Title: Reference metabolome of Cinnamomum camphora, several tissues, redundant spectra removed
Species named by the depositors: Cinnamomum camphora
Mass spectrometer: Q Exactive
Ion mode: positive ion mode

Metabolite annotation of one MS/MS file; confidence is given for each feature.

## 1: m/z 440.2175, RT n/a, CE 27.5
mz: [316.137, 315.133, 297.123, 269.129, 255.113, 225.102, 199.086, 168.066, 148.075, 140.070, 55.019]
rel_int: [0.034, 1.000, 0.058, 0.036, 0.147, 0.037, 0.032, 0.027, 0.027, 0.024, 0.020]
assignment: [null, "C17H19N2O4+", "C17H17N2O3+", null, "C15H15N2O2+", null, null, null, null, null, null]
Interpretation: Ion formula probably C24H30N3O5+.

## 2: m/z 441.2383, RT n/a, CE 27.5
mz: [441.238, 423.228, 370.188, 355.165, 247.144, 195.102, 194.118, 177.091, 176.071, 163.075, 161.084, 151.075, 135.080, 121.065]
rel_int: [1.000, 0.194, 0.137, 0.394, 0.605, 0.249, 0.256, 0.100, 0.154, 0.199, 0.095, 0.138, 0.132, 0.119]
assignment: ["C25H33N2O5+ precursor", "C25H31N2O4+ loss of H2O", null, "C20H23N2O4+ loss of C5H10O", "C14H19N2O2+", "C11H15O3+", "C11H16NO2+", "C11H13O2+", "C10H10NO2+", "C10H11O2+", "C10H11NO+•", "C9H11O2+", "C9H11O+", "C8H9O+"]
Interpretation: Likely formula C25H32N2O5 ([M+H]+, ion C25H33N2O5+).

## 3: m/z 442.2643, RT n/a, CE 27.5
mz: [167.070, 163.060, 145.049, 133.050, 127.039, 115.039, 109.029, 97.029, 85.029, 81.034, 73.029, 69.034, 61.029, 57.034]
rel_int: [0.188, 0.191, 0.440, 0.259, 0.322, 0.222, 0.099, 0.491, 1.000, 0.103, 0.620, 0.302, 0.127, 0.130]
assignment: [null, "C6H11O5+", "C6H9O4+", "C5H9O4+", "C6H7O3+", "C5H7O3+", "C6H5O2+", "C5H5O2+", "C4H5O2+", "C5H5O+", "C3H5O2+", "C4H5O+", "C2H5O2+", "C3H5O+"]
Interpretation: Putatively 2-octoxy-6-[[(2S,3R,4S,5R)-3,4,5-trihydroxyoxan-2-yl]oxymethyl]oxane-3,4,5-triol (C19H36O10, [M+NH4]+): CCCCCCCCOC1OC(COC2OCC(O)C(O)C2O)C(O)C(O)C1O Stereochemistry is not determined.

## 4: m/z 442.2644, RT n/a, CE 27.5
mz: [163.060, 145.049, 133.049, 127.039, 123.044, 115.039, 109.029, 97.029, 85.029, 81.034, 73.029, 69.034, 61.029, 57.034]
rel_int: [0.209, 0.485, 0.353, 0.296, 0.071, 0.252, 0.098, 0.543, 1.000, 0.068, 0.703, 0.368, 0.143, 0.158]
assignment: ["C6H11O5+", "C6H9O4+", "C5H9O4+", "C6H7O3+", null, "C5H7O3+", "C6H5O2+", "C5H5O2+", "C4H5O2+", "C5H5O+", "C3H5O2+", "C4H5O+", "C2H5O2+", "C3H5O+"]
Interpretation: Putatively 2-octoxy-6-[[(2S,3R,4S,5R)-3,4,5-trihydroxyoxan-2-yl]oxymethyl]oxane-3,4,5-triol (C19H36O10, [M+NH4]+): CCCCCCCCOC1OC(COC2OCC(O)C(O)C2O)C(O)C(O)C1O No standard was run, so an isomer is possible.

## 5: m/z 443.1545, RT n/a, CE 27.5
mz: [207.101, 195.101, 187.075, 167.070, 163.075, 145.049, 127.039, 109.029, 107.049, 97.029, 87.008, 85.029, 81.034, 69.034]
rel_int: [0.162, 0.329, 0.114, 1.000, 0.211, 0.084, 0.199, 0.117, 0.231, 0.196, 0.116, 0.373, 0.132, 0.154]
assignment: ["C12H15O3+", "C11H15O3+", "C12H11O2+", "C9H11O3+", "C10H11O2+", "C6H9O4+", "C6H7O3+", "C6H5O2+", "C7H7O+", "C5H5O2+", "C3H3O3+", "C4H5O2+", "C5H5O+", "C4H5O+"]
Interpretation: Likely formula C20H26O11 ([M+H]+, ion C20H27O11+).
